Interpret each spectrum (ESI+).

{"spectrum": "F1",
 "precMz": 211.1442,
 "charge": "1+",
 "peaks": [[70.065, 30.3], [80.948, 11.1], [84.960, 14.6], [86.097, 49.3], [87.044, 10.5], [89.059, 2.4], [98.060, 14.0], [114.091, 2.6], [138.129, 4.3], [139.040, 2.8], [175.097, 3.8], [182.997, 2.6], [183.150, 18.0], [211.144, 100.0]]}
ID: Tentative: Cyclo(proline-leucine) (C11H18N2O2, [M+H]+), CC(C)CC1N=C(O)C2CCCN2C1=O, or a close isomer. Retention time: 0.1 min.
Annotated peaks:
211.144 = precursor
183.150 = C10H19N2O+ loss of CO
138.129 = C9H16N+ loss of C2H3NO2
114.091 = C6H12NO+ loss of C5H7NO
98.060 = C5H8NO+
86.097 = C5H12N+
70.065 = C4H8N+

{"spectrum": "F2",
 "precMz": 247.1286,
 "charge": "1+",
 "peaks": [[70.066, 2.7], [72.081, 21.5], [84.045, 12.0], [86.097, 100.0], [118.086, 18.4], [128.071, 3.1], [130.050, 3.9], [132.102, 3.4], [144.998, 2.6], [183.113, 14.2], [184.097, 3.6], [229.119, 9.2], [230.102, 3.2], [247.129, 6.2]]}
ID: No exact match. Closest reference: gamma-Glutamylleucine, CC(C)CC(NC(=O)CCC(N)C(=O)O)C(=O)O ([M+H]+ 261.1445), shifted by -14.0157 (-CH2). (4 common, 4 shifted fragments) So [M+H]+ of C10H18N2O5. The scaffold is a hypothesis. Retention time: 0.4 min.
Annotated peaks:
247.129 = precursor
230.102 = C10H16NO5+ loss of NH3
229.119 = C10H17N2O4+ loss of H2O
184.097 = C9H14NO3+ loss of CH5NO2
132.102 = C6H14NO2+
130.050 = C5H8NO3+
118.086 = C5H12NO2+
86.097 = C5H12N+
84.045 = C4H6NO+
72.081 = C4H10N+

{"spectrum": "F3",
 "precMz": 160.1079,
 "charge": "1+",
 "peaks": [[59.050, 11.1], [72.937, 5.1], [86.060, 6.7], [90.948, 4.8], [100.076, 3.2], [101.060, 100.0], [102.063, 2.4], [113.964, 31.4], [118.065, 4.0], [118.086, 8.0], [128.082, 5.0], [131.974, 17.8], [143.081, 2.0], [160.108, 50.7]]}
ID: C6H14N3O2+; most likely C6H13N3O2 as [M+H]+. No structure assigned. Estimated probability 0.99. Retention time: 0.4 min.
Candidates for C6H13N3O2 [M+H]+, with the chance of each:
Guanidinobutyric acid methyl ester, COC(=O)CCCNC(=N)N 0.36
none of these 0.64
Annotated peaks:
160.108 = precursor
128.082 = C5H10N3O+ loss of CH4O
118.086 = C5H12NO2+ loss of CH2N2
101.060 = C5H9O2+ loss of CH5N3
86.060 = C4H8NO+ loss of C2H6N2O
59.050 = C3H7O+

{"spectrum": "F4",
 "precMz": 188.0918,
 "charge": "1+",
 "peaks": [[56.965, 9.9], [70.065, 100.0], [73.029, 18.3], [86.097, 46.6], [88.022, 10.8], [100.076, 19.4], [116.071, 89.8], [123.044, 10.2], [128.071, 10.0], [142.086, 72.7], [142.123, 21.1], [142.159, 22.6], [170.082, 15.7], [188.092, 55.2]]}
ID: C8H14NO4+; most likely C8H13NO4 as [M+H]+. No structure assigned. Estimated probability 0.93. Retention time: 0.5 min.
Annotated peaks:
188.092 = precursor
170.082 = C8H12NO3+ loss of H2O
142.086 = C7H12NO2+ loss of CH2O2
128.071 = C6H10NO2+ loss of C2H4O2
123.044 = C7H7O2+ loss of CH7NO2
116.071 = C5H10NO2+ loss of C3H4O2
100.076 = C5H10NO+ loss of C3H4O3
86.097 = C5H12N+
73.029 = C3H5O2+
70.065 = C4H8N+

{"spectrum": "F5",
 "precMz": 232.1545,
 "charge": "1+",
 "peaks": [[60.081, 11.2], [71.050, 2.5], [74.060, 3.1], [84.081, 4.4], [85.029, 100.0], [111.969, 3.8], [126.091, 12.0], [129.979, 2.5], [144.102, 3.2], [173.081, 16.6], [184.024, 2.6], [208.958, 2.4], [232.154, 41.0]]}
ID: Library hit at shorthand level: CAR 4:0 | C11H22NO4 | [M]+. The spectrum gives chain length, not branching or attachment site. Retention time: 0.5 min.
Annotated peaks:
232.154 = precursor
173.081 = C8H13O4+ loss of C3H9N
144.102 = C7H14NO2+ loss of C4H8O2
85.029 = C4H5O2+
71.050 = C4H7O+
60.081 = C3H10N+

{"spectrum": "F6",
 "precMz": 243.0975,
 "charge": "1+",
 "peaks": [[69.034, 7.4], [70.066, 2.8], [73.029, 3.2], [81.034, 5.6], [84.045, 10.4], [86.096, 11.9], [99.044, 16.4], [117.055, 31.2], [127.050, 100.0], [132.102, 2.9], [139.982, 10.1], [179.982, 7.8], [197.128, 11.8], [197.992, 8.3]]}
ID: Level 3: C10H14N2O5 | [M+H]+ | Thymidine or isomer | Cc1cn(C2CC(O)C(CO)O2)c(=O)nc1O. Retention time: 0.5 min.
Annotated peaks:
127.050 = C5H7N2O2+
117.055 = C5H9O3+
99.044 = C5H7O2+
81.034 = C5H5O+
73.029 = C3H5O2+
69.034 = C4H5O+

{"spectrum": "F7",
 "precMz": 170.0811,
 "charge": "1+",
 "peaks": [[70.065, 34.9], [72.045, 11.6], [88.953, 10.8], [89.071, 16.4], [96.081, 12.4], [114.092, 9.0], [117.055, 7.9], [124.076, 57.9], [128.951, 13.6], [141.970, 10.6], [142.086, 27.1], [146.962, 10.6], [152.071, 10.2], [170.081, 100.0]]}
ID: The ion is C8H12NO3+. Estimated probability 0.97. Retention time: 0.5 min.
Annotated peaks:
170.081 = precursor
152.071 = C8H10NO2+ loss of H2O
142.086 = C7H12NO2+ loss of CO
124.076 = C7H10NO+ loss of CH2O2
117.055 = C5H9O3+ loss of C3H3N
114.092 = C6H12NO+ loss of C2O2
96.081 = C6H10N+ loss of C2H2O3
72.045 = C3H6NO+ loss of C5H6O2
70.065 = C4H8N+

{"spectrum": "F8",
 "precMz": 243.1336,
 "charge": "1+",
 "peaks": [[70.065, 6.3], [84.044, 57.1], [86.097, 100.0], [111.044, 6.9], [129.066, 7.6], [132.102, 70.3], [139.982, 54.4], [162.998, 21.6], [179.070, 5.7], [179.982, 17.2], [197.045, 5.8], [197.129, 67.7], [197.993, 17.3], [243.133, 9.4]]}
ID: The ion is C11H19N2O4+. Estimated probability 1.00. Retention time: 0.6 min.
Candidates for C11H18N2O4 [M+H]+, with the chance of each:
Pyroglutamylleucine, CC(C)CC(NC(=O)C1CCC(=O)N1)C(=O)O 0.22
CC(C)CC1NC(=O)C(CCC(=O)O)NC1=O 0.06
PyroglutamylIsoleucine, CCC(C)C(NC(=O)C1CCC(=O)N1)C(=O)O 0.03
none of these 0.69
Annotated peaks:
243.133 = precursor
197.129 = C10H17N2O2+ loss of CH2O2
179.070 = C10H11O3+ loss of CH8N2O
132.102 = C6H14NO2+
129.066 = C5H9N2O2+
111.044 = C6H7O2+
86.097 = C5H12N+
84.044 = C4H6NO+
70.065 = C4H8N+

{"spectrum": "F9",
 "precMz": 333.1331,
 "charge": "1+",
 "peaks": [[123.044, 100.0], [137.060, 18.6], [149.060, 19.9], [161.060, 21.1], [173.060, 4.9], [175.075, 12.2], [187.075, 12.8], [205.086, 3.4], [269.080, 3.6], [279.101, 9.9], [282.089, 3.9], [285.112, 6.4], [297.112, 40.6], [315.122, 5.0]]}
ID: C18H21O6+; most likely C18H20O6 as [M+H]+. No structure assigned. Estimated probability 0.97. Retention time: 0.8 min.
Annotated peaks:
315.122 = C18H19O5+ loss of H2O
297.112 = C18H17O4+ loss of 2 H2O
285.112 = C17H17O4+ loss of CH4O2
279.101 = C18H15O3+ loss of 3 H2O
187.075 = C12H11O2+
175.075 = C11H11O2+
173.060 = C11H9O2+
161.060 = C10H9O2+
149.060 = C9H9O2+
137.060 = C8H9O2+
123.044 = C7H7O2+

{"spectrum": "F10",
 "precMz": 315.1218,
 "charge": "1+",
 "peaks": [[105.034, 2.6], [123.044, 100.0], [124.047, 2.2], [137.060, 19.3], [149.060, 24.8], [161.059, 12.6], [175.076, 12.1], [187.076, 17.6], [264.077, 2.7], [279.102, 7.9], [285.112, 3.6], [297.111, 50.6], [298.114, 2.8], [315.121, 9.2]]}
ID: C18H19O5+; most likely C18H18O5 as [M+H]+. No structure assigned. Estimated probability 0.75. Retention time: 0.9 min.
Annotated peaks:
315.121 = precursor
297.111 = C18H17O4+ loss of H2O
279.102 = C18H15O3+ loss of 2 H2O
187.076 = C12H11O2+
175.076 = C11H11O2+
161.059 = C10H9O2+
149.060 = C9H9O2+
137.060 = C8H9O2+
123.044 = C7H7O2+

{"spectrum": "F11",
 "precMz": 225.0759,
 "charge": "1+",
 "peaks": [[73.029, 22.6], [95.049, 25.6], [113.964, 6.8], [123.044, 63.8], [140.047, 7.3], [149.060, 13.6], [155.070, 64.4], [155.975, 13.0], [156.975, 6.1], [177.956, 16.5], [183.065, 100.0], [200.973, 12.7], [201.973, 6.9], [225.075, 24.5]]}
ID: C11H13O5+; most likely C11H12O5 as [M+H]+. No structure assigned. Estimated probability 0.94. Retention time: 1.1 min.
Candidates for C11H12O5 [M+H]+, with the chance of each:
COc1cc(C=O)cc(OC)c1OC(C)=O 0.40
none of these 0.60
Annotated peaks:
225.075 = precursor
183.065 = C9H11O4+ loss of C2H2O
155.070 = C8H11O3+ loss of C3H2O2
149.060 = C9H9O2+ loss of C2H4O3
123.044 = C7H7O2+
95.049 = C6H7O+
73.029 = C3H5O2+

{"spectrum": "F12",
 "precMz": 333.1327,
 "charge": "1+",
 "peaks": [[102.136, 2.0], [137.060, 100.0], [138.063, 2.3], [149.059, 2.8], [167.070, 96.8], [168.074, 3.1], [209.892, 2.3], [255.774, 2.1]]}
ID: The ion is C18H21O6+. Estimated probability 1.00. Retention time: 1.5 min.
Annotated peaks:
167.070 = C9H11O3+
137.060 = C8H9O2+

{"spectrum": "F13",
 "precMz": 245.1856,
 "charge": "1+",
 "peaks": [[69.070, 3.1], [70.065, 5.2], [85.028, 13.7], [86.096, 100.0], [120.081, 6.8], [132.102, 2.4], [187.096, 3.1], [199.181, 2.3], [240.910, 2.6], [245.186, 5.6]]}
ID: Putatively Leucylleucine (C12H24N2O3, [M+H]+): CC(C)CC(N)C(=O)NC(CC(C)C)C(=O)O The isomer H-Leu-Ile-OH (CCC(C)C(NC(=O)C(N)CC(C)C)C(=O)O) fits about as well. Retention time: 1.5 min.
Annotated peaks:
245.186 = precursor
199.181 = C11H23N2O+ loss of CH2O2
132.102 = C6H14NO2+
120.081 = C8H10N+
86.096 = C5H12N+
70.065 = C4H8N+

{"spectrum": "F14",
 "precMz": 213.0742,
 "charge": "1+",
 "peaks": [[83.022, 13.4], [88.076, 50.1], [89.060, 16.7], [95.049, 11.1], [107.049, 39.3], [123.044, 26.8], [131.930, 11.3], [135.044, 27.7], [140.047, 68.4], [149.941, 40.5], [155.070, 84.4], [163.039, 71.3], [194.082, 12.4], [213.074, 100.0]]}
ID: C10H13O5+; most likely C10H12O5 as [M+H]+. No structure assigned. Estimated probability 0.94. Retention time: 1.5 min.
Candidates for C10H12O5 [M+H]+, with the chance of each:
Danielone, COc1cc(C(=O)CO)cc(OC)c1O 0.52
2-hydroxy-1-(3-hydroxy-2,4-dimethoxyphenyl)ethanone, COc1ccc(C(=O)CO)c(OC)c1O 0.03
none of these 0.45
Annotated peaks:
213.074 = precursor
163.039 = C9H7O3+ loss of CH6O2
155.070 = C8H11O3+ loss of C2H2O2
140.047 = C7H8O3+•
135.044 = C8H7O2+ loss of C2H6O3
123.044 = C7H7O2+ loss of C3H6O3
107.049 = C7H7O+
95.049 = C6H7O+
89.060 = C4H9O2+

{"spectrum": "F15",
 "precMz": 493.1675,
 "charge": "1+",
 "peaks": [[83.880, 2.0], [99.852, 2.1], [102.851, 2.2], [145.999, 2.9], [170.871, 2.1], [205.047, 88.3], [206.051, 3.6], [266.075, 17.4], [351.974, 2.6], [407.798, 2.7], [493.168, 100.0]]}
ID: C22H30NaO11+; most likely C22H30O11 as [M+Na]+. No structure assigned. Estimated probability 0.95. Retention time: 1.5 min.
Candidates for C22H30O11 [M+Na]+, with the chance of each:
COc1cc(C(O)C(CO)Oc2c(OC)cc(C(O)C(O)CO)cc2OC)cc(OC)c1O (in silico) 0.18
none of these 0.82
Annotated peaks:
493.168 = precursor
266.075 = C11H15NaO6+•
205.047 = C9H10NaO4+

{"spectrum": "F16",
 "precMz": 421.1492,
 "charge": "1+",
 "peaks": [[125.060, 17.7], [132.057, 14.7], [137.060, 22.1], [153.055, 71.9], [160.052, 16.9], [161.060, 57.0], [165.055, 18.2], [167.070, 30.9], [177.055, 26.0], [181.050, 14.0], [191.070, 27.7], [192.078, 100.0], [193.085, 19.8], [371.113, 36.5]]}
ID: The ion is C21H25O9+. Estimated probability 0.98. Retention time: 1.8 min.
Annotated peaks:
371.113 = C20H19O7+ loss of CH6O2
193.085 = C11H13O3+
192.078 = C11H12O3+•
191.070 = C11H11O3+
181.050 = C9H9O4+
177.055 = C10H9O3+
167.070 = C9H11O3+
165.055 = C9H9O3+
161.060 = C10H9O2+
160.052 = C10H8O2+•
153.055 = C8H9O3+
137.060 = C8H9O2+
132.057 = C9H8O+•
125.060 = C7H9O2+

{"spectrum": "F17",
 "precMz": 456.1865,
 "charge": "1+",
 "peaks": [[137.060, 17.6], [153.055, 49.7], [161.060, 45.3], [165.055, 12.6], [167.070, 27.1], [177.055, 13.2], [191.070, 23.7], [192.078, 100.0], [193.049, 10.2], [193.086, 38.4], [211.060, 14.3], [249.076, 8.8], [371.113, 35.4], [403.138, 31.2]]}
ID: C21H30NO10+; most likely C21H26O10 as [M+NH4]+. No structure assigned. Estimated probability 0.99. Retention time: 1.8 min.
Annotated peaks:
403.138 = C21H23O8+ loss of 2 H2O + NH3
371.113 = C20H19O7+ loss of CH11NO3
249.076 = C13H13O5+
211.060 = C10H11O5+
193.086 = C11H13O3+
193.049 = C10H9O4+
192.078 = C11H12O3+•
191.070 = C11H11O3+
177.055 = C10H9O3+
167.070 = C9H11O3+
165.055 = C9H9O3+
161.060 = C10H9O2+
153.055 = C8H9O3+
137.060 = C8H9O2+

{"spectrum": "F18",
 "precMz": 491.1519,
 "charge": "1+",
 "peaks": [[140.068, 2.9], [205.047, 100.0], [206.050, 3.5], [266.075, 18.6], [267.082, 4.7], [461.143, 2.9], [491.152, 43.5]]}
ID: C22H28NaO11+; most likely C22H28O11 as [M+Na]+. No structure assigned. Estimated probability 0.97. Retention time: 1.8 min.
Candidates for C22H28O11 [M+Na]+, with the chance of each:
COc1cc(C(=O)C(CO)Oc2c(OC)cc(C(O)C(O)CO)cc2OC)cc(OC)c1O (in silico) 0.19
none of these 0.81
Annotated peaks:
491.152 = precursor
267.082 = C20H11O+
266.075 = C11H15NaO6+•
205.047 = C9H10NaO4+

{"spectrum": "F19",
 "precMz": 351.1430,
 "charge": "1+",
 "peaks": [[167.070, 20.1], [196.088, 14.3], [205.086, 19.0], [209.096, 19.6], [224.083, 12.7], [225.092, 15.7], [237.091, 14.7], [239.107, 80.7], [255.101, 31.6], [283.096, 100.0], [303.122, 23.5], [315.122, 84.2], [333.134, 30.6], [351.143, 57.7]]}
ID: The ion is best explained as C18H23O7+. Retention time: 1.8 min.
Annotated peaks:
351.143 = precursor
333.134 = C18H21O6+ loss of H2O
315.122 = C18H19O5+ loss of 2 H2O
303.122 = C17H19O5+ loss of CH4O2
283.096 = C17H15O4+ loss of CH8O3
255.101 = C16H15O3+ loss of C2H8O4
239.107 = C16H15O2+
237.091 = C16H13O2+
225.092 = C15H13O2+
224.083 = C15H12O2+•
209.096 = C15H13O+
205.086 = C12H13O3+
196.088 = C14H12O+•
167.070 = C9H11O3+

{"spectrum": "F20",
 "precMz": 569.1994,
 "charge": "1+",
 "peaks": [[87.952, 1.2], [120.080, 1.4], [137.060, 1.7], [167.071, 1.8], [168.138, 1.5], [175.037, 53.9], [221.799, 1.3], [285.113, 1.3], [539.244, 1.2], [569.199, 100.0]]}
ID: C28H34NaO11+; most likely C28H34O11 as [M+Na]+. No structure assigned. This ion alone may not settle the call. Estimated probability 0.91. Retention time: 1.9 min.
Annotated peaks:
569.199 = precursor
175.037 = C8H8NaO3+

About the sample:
Source given for the study: environmental samples
Mass spectrometer: Q Exactive
Preparation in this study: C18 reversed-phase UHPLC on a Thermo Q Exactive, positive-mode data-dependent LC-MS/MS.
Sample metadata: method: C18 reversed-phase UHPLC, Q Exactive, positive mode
Study: EMP 500 Metabolomics
Keywords: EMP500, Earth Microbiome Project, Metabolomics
